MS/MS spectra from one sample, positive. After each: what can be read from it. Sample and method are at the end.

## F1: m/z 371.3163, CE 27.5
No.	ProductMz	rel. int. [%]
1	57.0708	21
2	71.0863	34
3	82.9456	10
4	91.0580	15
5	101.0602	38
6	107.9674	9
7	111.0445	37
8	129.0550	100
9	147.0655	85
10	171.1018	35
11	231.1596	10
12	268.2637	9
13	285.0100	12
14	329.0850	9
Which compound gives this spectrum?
C22H42O4, [M+H]+: Di(2-ethylhexyl) adipate or an isomer (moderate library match). C(CCCC(=O)OCC(CC)CCCC)C(=O)OCC(CC)CCCC. tR 594 s.

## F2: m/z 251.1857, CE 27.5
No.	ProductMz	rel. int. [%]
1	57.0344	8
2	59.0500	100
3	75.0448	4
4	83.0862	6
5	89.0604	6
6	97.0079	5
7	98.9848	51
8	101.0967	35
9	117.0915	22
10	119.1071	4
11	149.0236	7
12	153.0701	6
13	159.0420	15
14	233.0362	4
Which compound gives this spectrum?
C12H27O5+; most likely C12H26O5 as [M+H]+. No structure assigned. Likely class: Organooxygen compounds. Estimated probability 0.98. tR 596 s.
Chance of each structure for C12H26O5 [M+H]+: Tetrapropylene glycol, CC(O)COC(C)COC(C)COC(C)CO: 0.31 | 1-[2-[2-(2-hydroxypropoxy)propoxy]propoxy]propan-2-ol, CC(O)COCC(C)OCC(C)OCC(C)O: 0.06 | 3-[3-[3-(3-hydroxypropoxy)propoxy]propoxy]propan-1-ol, OCCCOCCCOCCCOCCCO: 0.05 | CC(O)COC(C)COCC(C)OCC(C)O: 0.03 | not listed: 0.55

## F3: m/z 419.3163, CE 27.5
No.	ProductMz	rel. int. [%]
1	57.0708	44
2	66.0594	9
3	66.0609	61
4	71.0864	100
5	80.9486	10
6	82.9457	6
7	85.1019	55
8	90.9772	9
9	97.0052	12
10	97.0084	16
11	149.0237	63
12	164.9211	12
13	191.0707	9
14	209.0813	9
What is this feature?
The ion is C26H43O4+. Another ion of the same compound would help confirm this. Estimated probability 0.91. tR 597 s.

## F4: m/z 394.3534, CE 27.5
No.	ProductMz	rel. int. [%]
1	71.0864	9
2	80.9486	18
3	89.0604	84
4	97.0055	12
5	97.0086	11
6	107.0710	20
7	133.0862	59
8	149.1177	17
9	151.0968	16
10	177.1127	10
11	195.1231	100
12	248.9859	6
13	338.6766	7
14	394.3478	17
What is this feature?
C21H48NO5+; most likely C21H44O5 as [M+NH4]+. No structure assigned. Estimated probability 0.95. tR 599 s.
Chance of each structure for C21H44O5 [M+NH4]+: 2-[2-[2-(2-tridecoxyethoxy)ethoxy]ethoxy]ethanol, CCCCCCCCCCCCCOCCOCCOCCOCCO: 0.13 | 2-[2-[2-(2-tridecan-7-yloxyethoxy)ethoxy]ethoxy]ethanol, CCCCCCC(CCCCCC)OCCOCCOCCOCCO: 0.06 | CCCCCCCCCCCC(C)OCCOCCOCCOCCO (in silico): 0.04 | not listed: 0.77

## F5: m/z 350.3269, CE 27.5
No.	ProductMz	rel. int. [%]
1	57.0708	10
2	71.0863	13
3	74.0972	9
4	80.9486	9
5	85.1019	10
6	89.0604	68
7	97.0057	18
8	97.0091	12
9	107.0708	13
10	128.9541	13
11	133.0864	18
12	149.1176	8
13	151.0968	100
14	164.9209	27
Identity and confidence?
C19H44NO4+; most likely C19H40O4 as [M+NH4]+. No structure assigned. Estimated probability 0.90. tR 602 s.
Chance of each structure for C19H40O4 [M+NH4]+: 2-[2-(2-tridecoxyethoxy)ethoxy]ethanol, CCCCCCCCCCCCCOCCOCCOCCO: 0.49 | 2-[2-(2-tridecan-2-yloxyethoxy)ethoxy]ethanol, CCCCCCCCCCCC(C)OCCOCCOCCO: 0.05 | not listed: 0.46

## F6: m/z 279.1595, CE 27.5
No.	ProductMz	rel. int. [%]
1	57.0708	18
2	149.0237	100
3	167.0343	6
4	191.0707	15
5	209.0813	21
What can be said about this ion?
C16H23O4+; most likely C16H22O4 as [M+H]+. No structure assigned. Estimated probability 0.96. tR 603 s.
Chance of each structure for C16H22O4 [M+H]+: 2-O-pentan-2-yl 1-O-propyl benzene-1,2-dicarboxylate, CCCOC(=O)c1ccccc1C(=O)OC(C)CCC: 0.06 | Dibutyl phthalate, CCCCOC(=O)c1ccccc1C(=O)OCCCC: 0.04 | Diisobutyl phthalate, CC(C)COC(=O)c1ccccc1C(=O)OCC(C)C: 0.03 | not listed: 0.87

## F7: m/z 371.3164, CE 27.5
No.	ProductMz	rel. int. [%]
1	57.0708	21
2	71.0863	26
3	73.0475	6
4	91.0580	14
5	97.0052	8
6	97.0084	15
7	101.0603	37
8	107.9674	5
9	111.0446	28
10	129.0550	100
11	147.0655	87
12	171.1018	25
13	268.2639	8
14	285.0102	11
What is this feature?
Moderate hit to Di(2-ethylhexyl) adipate, CCCCC(CC)COC(=O)CCCCC(=O)OCC(CC)CCCC; C22H42O4 as [M+H]+. The formula is firmer than the structure. tR 605 s.

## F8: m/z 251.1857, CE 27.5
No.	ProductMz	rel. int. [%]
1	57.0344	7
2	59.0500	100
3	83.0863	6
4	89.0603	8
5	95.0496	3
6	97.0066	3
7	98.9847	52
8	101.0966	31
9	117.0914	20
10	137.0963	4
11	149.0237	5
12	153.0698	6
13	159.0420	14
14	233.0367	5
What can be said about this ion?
C12H27O5+; most likely C12H26O5 as [M+H]+. No structure assigned. Estimated probability 0.98. tR 606 s.
Chance of each structure for C12H26O5 [M+H]+: Tetrapropylene glycol, CC(O)COC(C)COC(C)COC(C)CO: 0.31 | 1-[2-[2-(2-hydroxypropoxy)propoxy]propoxy]propan-2-ol, CC(O)COCC(C)OCC(C)OCC(C)O: 0.06 | 3-[3-[3-(3-hydroxypropoxy)propoxy]propoxy]propan-1-ol, OCCCOCCCOCCCOCCCO: 0.05 | CC(O)COC(C)COCC(C)OCC(C)O: 0.03 | not listed: 0.55

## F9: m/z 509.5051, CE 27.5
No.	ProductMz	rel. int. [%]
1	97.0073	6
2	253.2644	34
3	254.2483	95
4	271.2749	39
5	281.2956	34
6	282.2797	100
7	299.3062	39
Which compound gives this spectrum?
C32H65N2O2+; most likely C32H64N2O2 as [M+H]+. No structure assigned. Estimated probability 0.91. tR 607 s.
Chance of each structure for C32H64N2O2 [M+H]+: N-[2-(tetradecanoylamino)ethyl]hexadecanamide, CCCCCCCCCCCCCCCC(=O)NCCNC(=O)CCCCCCCCCCCCC: 0.50 | not listed: 0.50

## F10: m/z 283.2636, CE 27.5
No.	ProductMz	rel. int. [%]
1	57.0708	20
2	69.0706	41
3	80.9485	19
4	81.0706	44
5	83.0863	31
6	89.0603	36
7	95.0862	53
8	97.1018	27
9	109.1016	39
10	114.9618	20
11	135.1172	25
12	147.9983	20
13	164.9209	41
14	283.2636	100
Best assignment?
C18H35O2+; most likely C18H34O2 as [M+H]+. No structure assigned. Estimated probability 0.92. tR 608 s.

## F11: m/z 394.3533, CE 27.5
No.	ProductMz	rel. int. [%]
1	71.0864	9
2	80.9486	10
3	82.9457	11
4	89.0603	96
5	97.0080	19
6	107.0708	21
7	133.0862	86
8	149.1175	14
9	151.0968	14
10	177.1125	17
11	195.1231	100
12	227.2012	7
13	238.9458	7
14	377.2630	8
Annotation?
C21H48NO5+; most likely C21H44O5 as [M+NH4]+. No structure assigned. Estimated probability 0.95. tR 610 s.
Chance of each structure for C21H44O5 [M+NH4]+: 2-[2-[2-(2-tridecoxyethoxy)ethoxy]ethoxy]ethanol, CCCCCCCCCCCCCOCCOCCOCCOCCO: 0.13 | 2-[2-[2-(2-tridecan-7-yloxyethoxy)ethoxy]ethoxy]ethanol, CCCCCCC(CCCCCC)OCCOCCOCCOCCO: 0.06 | CCCCCCCCCCCC(C)OCCOCCOCCOCCO (in silico): 0.04 | not listed: 0.77

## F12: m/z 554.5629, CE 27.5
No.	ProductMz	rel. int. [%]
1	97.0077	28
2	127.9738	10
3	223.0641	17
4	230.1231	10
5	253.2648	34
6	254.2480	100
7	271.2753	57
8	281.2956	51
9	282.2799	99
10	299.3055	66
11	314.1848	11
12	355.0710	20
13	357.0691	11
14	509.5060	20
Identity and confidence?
Not annotated. tR 610 s.

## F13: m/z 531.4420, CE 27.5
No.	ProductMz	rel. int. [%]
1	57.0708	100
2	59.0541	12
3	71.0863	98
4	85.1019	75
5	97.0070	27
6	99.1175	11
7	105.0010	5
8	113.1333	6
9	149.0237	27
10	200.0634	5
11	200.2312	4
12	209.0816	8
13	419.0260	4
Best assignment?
Ion formula probably C34H59O4+. Estimated probability 0.81. tR 612 s.

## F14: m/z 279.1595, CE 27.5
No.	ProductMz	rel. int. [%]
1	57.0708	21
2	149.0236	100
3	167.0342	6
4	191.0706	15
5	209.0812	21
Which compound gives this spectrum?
C16H23O4+; most likely C16H22O4 as [M+H]+. No structure assigned. Estimated probability 0.96. tR 614 s.
Chance of each structure for C16H22O4 [M+H]+: 2-O-pentan-2-yl 1-O-propyl benzene-1,2-dicarboxylate, CCCOC(=O)c1ccccc1C(=O)OC(C)CCC: 0.06 | Dibutyl phthalate, CCCCOC(=O)c1ccccc1C(=O)OCCCC: 0.04 | Diisobutyl phthalate, CC(C)COC(=O)c1ccccc1C(=O)OCC(C)C: 0.03 | not listed: 0.87

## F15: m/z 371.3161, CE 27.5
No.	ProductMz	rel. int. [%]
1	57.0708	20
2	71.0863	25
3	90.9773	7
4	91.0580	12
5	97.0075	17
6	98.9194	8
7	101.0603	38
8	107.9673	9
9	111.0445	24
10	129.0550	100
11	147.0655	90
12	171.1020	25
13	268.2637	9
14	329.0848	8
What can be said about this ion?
Tentative: Di(2-ethylhexyl) adipate (C22H42O4, [M+H]+), CCCCC(CC)COC(=O)CCCCC(=O)OCC(CC)CCCC, or a close isomer. tR 616 s.

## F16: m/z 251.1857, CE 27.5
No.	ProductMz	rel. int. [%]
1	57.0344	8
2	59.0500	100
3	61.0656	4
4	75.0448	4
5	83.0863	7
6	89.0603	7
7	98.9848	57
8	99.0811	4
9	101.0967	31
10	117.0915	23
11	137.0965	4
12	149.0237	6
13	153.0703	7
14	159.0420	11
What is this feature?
C12H27O5+; most likely C12H26O5 as [M+H]+. No structure assigned. Estimated probability 0.98. tR 618 s.
Chance of each structure for C12H26O5 [M+H]+: Tetrapropylene glycol, CC(O)COC(C)COC(C)COC(C)CO: 0.31 | 1-[2-[2-(2-hydroxypropoxy)propoxy]propoxy]propan-2-ol, CC(O)COCC(C)OCC(C)OCC(C)O: 0.06 | 3-[3-[3-(3-hydroxypropoxy)propoxy]propoxy]propan-1-ol, OCCCOCCCOCCCOCCCO: 0.05 | CC(O)COC(C)COCC(C)OCC(C)O: 0.03 | not listed: 0.55

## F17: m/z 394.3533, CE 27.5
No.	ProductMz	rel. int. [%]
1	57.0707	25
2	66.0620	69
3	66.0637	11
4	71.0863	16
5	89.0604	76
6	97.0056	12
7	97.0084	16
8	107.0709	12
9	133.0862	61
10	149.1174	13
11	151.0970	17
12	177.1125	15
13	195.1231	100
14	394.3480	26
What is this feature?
C21H48NO5+; most likely C21H44O5 as [M+NH4]+. No structure assigned. Estimated probability 0.93. tR 621 s.
Chance of each structure for C21H44O5 [M+NH4]+: 2-[2-[2-(2-tridecoxyethoxy)ethoxy]ethoxy]ethanol, CCCCCCCCCCCCCOCCOCCOCCOCCO: 0.13 | 2-[2-[2-(2-tridecan-7-yloxyethoxy)ethoxy]ethoxy]ethanol, CCCCCCC(CCCCCC)OCCOCCOCCOCCO: 0.06 | CCCCCCCCCCCC(C)OCCOCCOCCOCCO (in silico): 0.04 | not listed: 0.77

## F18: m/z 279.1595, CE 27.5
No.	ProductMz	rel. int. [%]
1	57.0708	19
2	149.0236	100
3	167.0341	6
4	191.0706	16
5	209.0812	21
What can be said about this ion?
C16H23O4+; most likely C16H22O4 as [M+H]+. No structure assigned. Likely class: Benzene and substituted derivatives. Estimated probability 0.96. tR 625 s.
Chance of each structure for C16H22O4 [M+H]+: 2-O-pentan-2-yl 1-O-propyl benzene-1,2-dicarboxylate, CCCOC(=O)c1ccccc1C(=O)OC(C)CCC: 0.06 | Dibutyl phthalate, CCCCOC(=O)c1ccccc1C(=O)OCCCC: 0.04 | Diisobutyl phthalate, CC(C)COC(=O)c1ccccc1C(=O)OCC(C)C: 0.03 | not listed: 0.87

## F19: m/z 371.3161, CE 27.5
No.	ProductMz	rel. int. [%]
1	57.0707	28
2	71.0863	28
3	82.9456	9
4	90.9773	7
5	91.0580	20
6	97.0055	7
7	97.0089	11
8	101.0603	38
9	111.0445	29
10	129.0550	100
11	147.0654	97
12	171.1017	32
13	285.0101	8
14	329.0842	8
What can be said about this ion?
[M+H]+ of C22H42O4. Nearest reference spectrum Di(2-ethylhexyl) adipate, CCCCC(CC)COC(=O)CCCCC(=O)OCC(CC)CCCC; the fit is partial, so an isomer is as likely. tR 626 s.

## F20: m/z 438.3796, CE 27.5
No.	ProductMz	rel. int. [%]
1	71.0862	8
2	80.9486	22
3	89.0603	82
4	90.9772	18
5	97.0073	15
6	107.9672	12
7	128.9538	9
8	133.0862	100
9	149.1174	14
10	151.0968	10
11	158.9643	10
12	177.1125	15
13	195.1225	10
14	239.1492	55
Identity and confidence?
C23H52NO6+; most likely C23H48O6 as [M+NH4]+. No structure assigned. Estimated probability 0.90. tR 626 s.
Chance of each structure for C23H48O6 [M+NH4]+: 2-[2-[2-[2-(2-tridecoxyethoxy)ethoxy]ethoxy]ethoxy]ethanol, CCCCCCCCCCCCCOCCOCCOCCOCCOCCO: 0.30 | CCCCCCCCCCCC(C)OCCOCCOCCOCCOCCO (in silico): 0.07 | not listed: 0.63

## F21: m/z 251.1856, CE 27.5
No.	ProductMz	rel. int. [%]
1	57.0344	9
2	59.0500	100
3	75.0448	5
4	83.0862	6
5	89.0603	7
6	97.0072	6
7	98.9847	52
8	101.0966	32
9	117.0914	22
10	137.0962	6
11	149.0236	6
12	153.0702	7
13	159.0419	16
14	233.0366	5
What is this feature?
C12H27O5+; most likely C12H26O5 as [M+H]+. No structure assigned. Estimated probability 0.98. tR 629 s.
Chance of each structure for C12H26O5 [M+H]+: Tetrapropylene glycol, CC(O)COC(C)COC(C)COC(C)CO: 0.31 | 1-[2-[2-(2-hydroxypropoxy)propoxy]propoxy]propan-2-ol, CC(O)COCC(C)OCC(C)OCC(C)O: 0.06 | 3-[3-[3-(3-hydroxypropoxy)propoxy]propoxy]propan-1-ol, OCCCOCCCOCCCOCCCO: 0.05 | CC(O)COC(C)COCC(C)OCC(C)O: 0.03 | not listed: 0.55

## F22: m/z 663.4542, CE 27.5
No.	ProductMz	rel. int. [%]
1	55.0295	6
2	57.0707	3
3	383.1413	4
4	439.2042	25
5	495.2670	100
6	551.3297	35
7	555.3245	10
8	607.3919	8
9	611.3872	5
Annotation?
[M+H]+, C42H63O4P, CC(C)(C)c1ccc(OP(=O)(Oc2ccc(C(C)(C)C)cc2C(C)(C)C)Oc2ccc(C(C)(C)C)cc2C(C)(C)C)c(C(C)(C)C)c1, Tris(2,4-di-tert-butylphenyl)phosphate [level 2]. tR 631 s.

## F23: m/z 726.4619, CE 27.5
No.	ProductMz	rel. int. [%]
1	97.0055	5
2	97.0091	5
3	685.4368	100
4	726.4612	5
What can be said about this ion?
Unassigned. tR 634 s.

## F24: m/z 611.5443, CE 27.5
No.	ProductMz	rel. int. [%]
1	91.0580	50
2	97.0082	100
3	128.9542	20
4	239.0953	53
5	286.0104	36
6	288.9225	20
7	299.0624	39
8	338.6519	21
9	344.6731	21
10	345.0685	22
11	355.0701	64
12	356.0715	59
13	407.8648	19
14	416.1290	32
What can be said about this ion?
No annotation. tR 634 s.

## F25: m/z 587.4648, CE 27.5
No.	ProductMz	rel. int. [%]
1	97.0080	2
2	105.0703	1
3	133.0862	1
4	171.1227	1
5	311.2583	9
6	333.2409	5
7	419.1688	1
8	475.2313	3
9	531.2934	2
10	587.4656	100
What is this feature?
C35H64NaO5+; most likely C35H64O5 as [M+Na]+. No structure assigned. Likely class: Glycerolipids. Estimated probability 0.93. tR 635 s.

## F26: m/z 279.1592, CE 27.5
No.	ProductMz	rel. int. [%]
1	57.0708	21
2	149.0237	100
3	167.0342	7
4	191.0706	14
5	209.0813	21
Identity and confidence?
C16H23O4+; most likely C16H22O4 as [M+H]+. No structure assigned. Estimated probability 0.96. tR 636 s.
Chance of each structure for C16H22O4 [M+H]+: 2-O-pentan-2-yl 1-O-propyl benzene-1,2-dicarboxylate, CCCOC(=O)c1ccccc1C(=O)OC(C)CCC: 0.06 | Dibutyl phthalate, CCCCOC(=O)c1ccccc1C(=O)OCCCC: 0.04 | Diisobutyl phthalate, CC(C)COC(=O)c1ccccc1C(=O)OCC(C)C: 0.03 | not listed: 0.87

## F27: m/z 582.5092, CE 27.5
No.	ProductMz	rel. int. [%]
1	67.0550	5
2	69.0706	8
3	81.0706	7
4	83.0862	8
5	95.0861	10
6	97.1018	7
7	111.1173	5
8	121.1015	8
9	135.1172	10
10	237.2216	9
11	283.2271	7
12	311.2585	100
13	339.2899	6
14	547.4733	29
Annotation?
Level 3: DG 16:1_16:1 | C35H64O5 | [M+NH4]+. Double-bond positions are not determined. tR 638 s.

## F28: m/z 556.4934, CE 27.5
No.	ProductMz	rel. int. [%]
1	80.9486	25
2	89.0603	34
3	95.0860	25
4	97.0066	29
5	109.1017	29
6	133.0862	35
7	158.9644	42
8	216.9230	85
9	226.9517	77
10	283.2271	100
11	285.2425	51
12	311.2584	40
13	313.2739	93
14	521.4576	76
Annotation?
Fragments are those of a diacylglycerol. Mass fits DG 30:1, C33H62O5, as [M+NH4]+. Only the total of carbons and double bonds is known. tR 639 s.

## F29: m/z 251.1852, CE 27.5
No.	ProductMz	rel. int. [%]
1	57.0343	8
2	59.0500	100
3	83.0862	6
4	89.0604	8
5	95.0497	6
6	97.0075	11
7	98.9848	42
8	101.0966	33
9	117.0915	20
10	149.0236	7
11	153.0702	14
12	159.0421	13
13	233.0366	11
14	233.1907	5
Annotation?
C12H27O5+; most likely C12H26O5 as [M+H]+. No structure assigned. Estimated probability 0.98. tR 639 s.
Chance of each structure for C12H26O5 [M+H]+: Tetrapropylene glycol, CC(O)COC(C)COC(C)COC(C)CO: 0.31 | 1-[2-[2-(2-hydroxypropoxy)propoxy]propoxy]propan-2-ol, CC(O)COCC(C)OCC(C)OCC(C)O: 0.06 | 3-[3-[3-(3-hydroxypropoxy)propoxy]propoxy]propan-1-ol, OCCCOCCCOCCCOCCCO: 0.05 | CC(O)COC(C)COCC(C)OCC(C)O: 0.03 | not listed: 0.55

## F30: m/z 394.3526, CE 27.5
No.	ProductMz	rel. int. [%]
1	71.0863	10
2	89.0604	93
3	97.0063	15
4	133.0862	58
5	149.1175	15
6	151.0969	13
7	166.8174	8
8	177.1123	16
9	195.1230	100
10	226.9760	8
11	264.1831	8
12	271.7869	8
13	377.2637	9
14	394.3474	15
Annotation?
C21H48NO5+; most likely C21H44O5 as [M+NH4]+. No structure assigned. Estimated probability 0.94. tR 640 s.
Chance of each structure for C21H44O5 [M+NH4]+: 2-[2-[2-(2-tridecoxyethoxy)ethoxy]ethoxy]ethanol, CCCCCCCCCCCCCOCCOCCOCCOCCO: 0.13 | 2-[2-[2-(2-tridecan-7-yloxyethoxy)ethoxy]ethoxy]ethanol, CCCCCCC(CCCCCC)OCCOCCOCCOCCO: 0.06 | CCCCCCCCCCCC(C)OCCOCCOCCOCCO (in silico): 0.04 | not listed: 0.77

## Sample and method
Species: Homo sapiens
MS platform: Thermo Q Exactive Orbitrap
Extract: hexane phase
Strain: TERT-hWA
Treatment: adipogenic differentiation cocktail
Time: day 12
Method: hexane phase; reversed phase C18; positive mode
Material: Adipocyte spheroids
Dataset: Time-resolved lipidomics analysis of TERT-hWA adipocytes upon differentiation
